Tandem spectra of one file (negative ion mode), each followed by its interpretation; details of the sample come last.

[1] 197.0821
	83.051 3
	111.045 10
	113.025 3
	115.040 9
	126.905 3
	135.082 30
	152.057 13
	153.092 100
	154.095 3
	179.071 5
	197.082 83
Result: Likely formula C10H14O4 ([M-H]-, ion C10H13O4-).
Candidates for C10H14O4 [M-H]-, with the chance of each: O=C(O)CCCC1C(=O)CCCC1=O (in silico), p=0.12; 4-(2,5-dimethyl-4-oxofuran-3-yl)butanoic acid, CC1=C(CCCC(=O)O)C(=O)C(C)O1, p=0.06; not listed, p=0.82
Peaks: 111.045 C6H7O2- (C4H6O2 lost); 115.040 C5H7O3- (C5H6O lost); 135.082 C9H11O- (CH2O3 lost); 153.092 C9H13O2- (CO2 lost); 179.071 C10H11O3- (H2O lost); 197.082 C10H13O4- (precursor)

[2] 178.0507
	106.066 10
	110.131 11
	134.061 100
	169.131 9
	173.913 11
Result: Likely formula C9H9NO3 ([M-H]-, ion C9H8NO3-).
Candidates for C9H9NO3 [M-H]-, with the chance of each: Hippuric acid, O=C(O)CNC(=O)c1ccccc1, p=0.17; 4-Acetamidobenzoic acid, CC(=O)Nc1ccc(C(=O)O)cc1, p=0.04; not listed, p=0.79
Peaks: 106.066 C7H8N- (C2O3 lost); 134.061 C8H8NO- (CO2 lost)

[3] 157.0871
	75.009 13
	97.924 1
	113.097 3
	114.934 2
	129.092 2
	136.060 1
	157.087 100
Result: Composition C8H13O3-; not identified further.
Peaks: 75.009 C2H3O3- (C6H10 lost); 113.097 C7H13O- (CO2 lost); 129.092 C7H13O2- (CO lost); 157.087 C8H13O3- (precursor)

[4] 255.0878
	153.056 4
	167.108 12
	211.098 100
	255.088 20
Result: Likely formula C12H16O6 ([M-H]-, ion C12H15O6-).
Peaks: 167.108 C10H15O2- (C2O4 lost); 211.098 C11H15O4- (CO2 lost); 255.088 C12H15O6- (precursor)

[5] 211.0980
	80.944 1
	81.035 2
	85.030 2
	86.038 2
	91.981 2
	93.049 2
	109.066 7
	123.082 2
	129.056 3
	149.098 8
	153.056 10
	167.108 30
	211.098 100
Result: Likely formula C11H16O4 ([M-H]-, ion C11H15O4-).
Candidates for C11H16O4 [M-H]-, with the chance of each: 6-hydroxy-5-methylramulosin, CC1CC2C(=C(O)CC(O)C2C)C(=O)O1, p=0.08; 3,5,7-trimethylocta-2,4-dienedioic acid, CC(=CC(=O)O)C=C(C)CC(C)C(=O)O, p=0.05; 1,1,3,3-tetramethyl-2,7-dioxaspiro[4.4]nonane-6,8-dione, CC1(C)CC2(CC(=O)OC2=O)C(C)(C)O1, p=0.04; not listed, p=0.83
Peaks: 81.035 C5H5O-; 85.030 C4H5O2-; 109.066 C7H9O-; 123.082 C8H11O- (C3H4O3 lost); 129.056 C6H9O3- (C5H6O lost); 149.098 C10H13O- (CH2O3 lost); 153.056 C8H9O3- (C3H6O lost); 167.108 C10H15O2- (CO2 lost); 211.098 C11H15O4- (precursor)

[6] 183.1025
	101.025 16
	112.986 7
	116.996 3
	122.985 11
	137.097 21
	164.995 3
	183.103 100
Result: Composition C10H15O3-; not identified further.
Peaks: 101.025 C4H5O3- (C6H10 lost); 137.097 C9H13O- (CH2O2 lost); 183.103 C10H15O3- (precursor)

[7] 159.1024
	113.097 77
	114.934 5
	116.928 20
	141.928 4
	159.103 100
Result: Composition C8H15O3-; not identified further.
Peaks: 113.097 C7H13O- (CH2O2 lost); 159.103 C8H15O3- (precursor)

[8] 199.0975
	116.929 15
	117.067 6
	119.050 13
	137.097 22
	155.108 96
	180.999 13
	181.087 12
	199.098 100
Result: Likely formula C10H16O4 ([M-H]-, ion C10H15O4-).
Candidates for C10H16O4 [M-H]-, with the chance of each: 2,7-dimethyloct-4-enedioic acid, CC(CC=CCC(C)C(=O)O)C(=O)O, p=0.10; 2,6R-Dimethyl-2E-octen-1,8-dioic acid, CC(=CCCC(C)CC(=O)O)C(=O)O, p=0.07; not listed, p=0.83
Peaks: 119.050 C8H7O- (C2H8O3 lost); 137.097 C9H13O- (CH2O3 lost); 155.108 C9H15O2- (CO2 lost); 181.087 C10H13O3- (H2O lost); 199.098 C10H15O4- (precursor)

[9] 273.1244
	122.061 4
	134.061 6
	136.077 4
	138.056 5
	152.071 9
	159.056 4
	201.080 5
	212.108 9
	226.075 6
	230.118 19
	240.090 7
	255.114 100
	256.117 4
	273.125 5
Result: Likely formula C15H18N2O3 ([M-H]-, ion C15H17N2O3-).
Peaks: 134.061 C8H8NO-; 136.077 C8H10NO-; 138.056 C7H8NO2-; 152.071 C8H10NO2-; 159.056 C9H7N2O-; 212.108 C14H14NO- (CH3NO2 lost); 230.118 C14H16NO2- (HNCO lost); 255.114 C15H15N2O2- (H2O lost); 273.125 C15H17N2O3- (precursor)

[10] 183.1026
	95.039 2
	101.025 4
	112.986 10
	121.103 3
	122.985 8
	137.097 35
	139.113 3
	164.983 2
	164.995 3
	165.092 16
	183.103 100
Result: Composition C10H15O3-; not identified further. May be an in-source fragment.
Peaks: 101.025 C4H5O3- (C6H10 lost); 121.103 C9H13- (CH2O3 lost); 137.097 C9H13O- (CH2O2 lost); 139.113 C9H15O- (CO2 lost); 165.092 C10H13O2- (H2O lost); 183.103 C10H15O3- (precursor)

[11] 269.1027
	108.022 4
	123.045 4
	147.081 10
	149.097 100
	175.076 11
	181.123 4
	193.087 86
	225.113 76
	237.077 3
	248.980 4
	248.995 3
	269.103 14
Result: Likely formula C13H18O6 ([M-H]-, ion C13H17O6-).
Peaks: 147.081 C10H11O-; 149.097 C10H13O-; 175.076 C11H11O2- (C2H6O4 lost); 193.087 C11H13O3- (C2H4O3 lost); 225.113 C12H17O4- (CO2 lost); 269.103 C13H17O6- (precursor)

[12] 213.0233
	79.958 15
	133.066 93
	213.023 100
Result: Likely formula C9H10O4S ([M-H]-, ion C9H9O4S-). Class: Organic sulfuric acids and derivatives.
Candidates for C9H10O4S [M-H]-, with the chance of each: (4-prop-1-enylphenyl) hydrogen sulfate, CC=Cc1ccc(OS(=O)(=O)O)cc1 (in silico), p=0.13; not listed, p=0.87
Peaks: 133.066 C9H9O- (SO3 lost); 213.023 C9H9O4S- (precursor)

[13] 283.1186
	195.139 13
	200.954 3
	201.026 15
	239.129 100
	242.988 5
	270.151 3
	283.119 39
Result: Likely formula C14H20O6 ([M-H]-, ion C14H19O6-).
Peaks: 195.139 C12H19O2- (C2O4 lost); 239.129 C13H19O4- (CO2 lost); 283.119 C14H19O6- (precursor)

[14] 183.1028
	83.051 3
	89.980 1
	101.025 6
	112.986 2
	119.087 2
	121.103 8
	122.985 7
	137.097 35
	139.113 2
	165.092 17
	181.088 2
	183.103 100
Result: Composition C10H15O3-; not identified further.
Peaks: 83.051 C5H7O-; 101.025 C4H5O3- (C6H10 lost); 119.087 C9H11- (CH2O2 + H2O lost); 121.103 C9H13- (CH2O3 lost); 137.097 C9H13O- (CH2O2 lost); 139.113 C9H15O- (CO2 lost); 165.092 C10H13O2- (H2O lost); 183.103 C10H15O3- (precursor)

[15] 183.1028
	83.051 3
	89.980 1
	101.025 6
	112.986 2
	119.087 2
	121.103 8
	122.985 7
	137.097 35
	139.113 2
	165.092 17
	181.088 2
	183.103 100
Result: Composition C10H15O3-; not identified further.
Peaks: 83.051 C5H7O-; 101.025 C4H5O3- (C6H10 lost); 119.087 C9H11- (CH2O2 + H2O lost); 121.103 C9H13- (CH2O3 lost); 137.097 C9H13O- (CH2O2 lost); 139.113 C9H15O- (CO2 lost); 165.092 C10H13O2- (H2O lost); 183.103 C10H15O3- (precursor)

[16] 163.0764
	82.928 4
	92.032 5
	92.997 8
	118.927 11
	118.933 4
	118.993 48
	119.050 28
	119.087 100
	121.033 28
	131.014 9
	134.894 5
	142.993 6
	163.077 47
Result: Likely formula C10H12O2 ([M-H]-, ion C10H11O2-).
Peaks: 119.050 C8H7O- (C2H4O lost); 119.087 C9H11- (CO2 lost); 163.077 C10H11O2- (precursor)

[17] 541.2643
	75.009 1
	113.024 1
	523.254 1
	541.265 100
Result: Composition C27H41O11-; not identified further.
Peaks: 75.009 C2H3O3-; 113.024 C5H5O3-; 523.254 C27H39O10- (H2O lost); 541.265 C27H41O11- (precursor)

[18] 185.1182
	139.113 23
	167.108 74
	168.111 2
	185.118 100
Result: Composition C10H17O3-; not identified further.
Peaks: 139.113 C9H15O- (CH2O2 lost); 167.108 C10H15O2- (H2O lost); 185.118 C10H17O3- (precursor)

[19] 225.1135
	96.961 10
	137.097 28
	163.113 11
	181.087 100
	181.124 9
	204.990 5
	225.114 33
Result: Likely formula C12H18O4 ([M-H]-, ion C12H17O4-).
Peaks: 137.097 C9H13O- (C3H4O3 lost); 163.113 C11H15O- (CH2O3 lost); 181.087 C10H13O3- (C2H4O lost); 181.124 C11H17O2- (CO2 lost); 225.114 C12H17O4- (precursor)

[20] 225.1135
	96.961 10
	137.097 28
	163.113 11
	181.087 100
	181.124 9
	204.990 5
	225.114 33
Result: Likely formula C12H18O4 ([M-H]-, ion C12H17O4-).
Peaks: 137.097 C9H13O- (C3H4O3 lost); 163.113 C11H15O- (CH2O3 lost); 181.087 C10H13O3- (C2H4O lost); 181.124 C11H17O2- (CO2 lost); 225.114 C12H17O4- (precursor)

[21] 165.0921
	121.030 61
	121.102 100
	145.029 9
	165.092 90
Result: Likely formula C10H14O2 ([M-H]-, ion C10H13O2-).
Candidates for C10H14O2 [M-H]-, with the chance of each: Perillic acid, C=C(C)C1CC=C(C(=O)O)CC1, p=0.33; not listed, p=0.67
Peaks: 121.030 C7H5O2- (C3H8 lost); 121.102 C9H13- (CO2 lost); 165.092 C10H13O2- (precursor)

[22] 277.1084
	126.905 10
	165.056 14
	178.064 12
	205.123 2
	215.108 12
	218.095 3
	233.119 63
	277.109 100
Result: Likely formula C15H18O5 ([M-H]-, ion C15H17O5-).
Peaks: 165.056 C9H9O3-; 178.064 C10H10O3-•; 215.108 C14H15O2- (CH2O3 lost); 233.119 C14H17O3- (CO2 lost); 277.109 C15H17O5- (precursor)

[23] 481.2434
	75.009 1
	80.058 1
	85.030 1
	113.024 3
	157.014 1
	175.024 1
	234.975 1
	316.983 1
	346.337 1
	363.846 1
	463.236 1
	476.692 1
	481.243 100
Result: Likely formula C25H38O9 ([M-H]-, ion C25H37O9-).
Candidates for C25H38O9 [M-H]-, with the chance of each: CC12CCC3C(CCC4CC(OC5OC(C(=O)O)C(O)C(O)C5O)CC(O)C43C)C1CCC2=O, p=0.10; 11-beta-hydroxyandrosterone-3-glucuronide, CC12CC(O)C3C(CCC4CC(OC5OC(C(=O)O)C(O)C(O)C5O)CCC43C)C1CCC2=O, p=0.08; not listed, p=0.82
Peaks: 75.009 C2H3O3-; 85.030 C4H5O2-; 113.024 C5H5O3-; 157.014 C6H5O5-; 175.024 C6H7O6-; 481.243 C25H37O9- (precursor)

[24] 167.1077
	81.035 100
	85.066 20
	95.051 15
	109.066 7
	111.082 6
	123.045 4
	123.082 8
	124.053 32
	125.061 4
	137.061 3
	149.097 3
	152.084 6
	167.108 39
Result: Composition C10H15O2-; not identified further.
Peaks: 81.035 C5H5O- (C5H10O lost); 85.066 C5H9O- (C5H6O lost); 95.051 C6H7O- (C4H8O lost); 109.066 C7H9O- (C3H6O lost); 111.082 C7H11O- (C3H4O lost); 123.082 C8H11O- (C2H4O lost); 124.053 C7H8O2-•; 167.108 C10H15O2- (precursor)

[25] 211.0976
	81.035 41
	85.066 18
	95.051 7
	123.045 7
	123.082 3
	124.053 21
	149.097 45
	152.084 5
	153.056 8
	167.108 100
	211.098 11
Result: Composition C11H15O4-; not identified further.
Peaks: 81.035 C5H5O-; 85.066 C5H9O-; 95.051 C6H7O-; 123.045 C7H7O2- (C4H8O2 lost); 124.053 C7H8O2-•; 149.097 C10H13O- (CH2O3 lost); 153.056 C8H9O3- (C3H6O lost); 167.108 C10H15O2- (CO2 lost); 211.098 C11H15O4- (precursor)
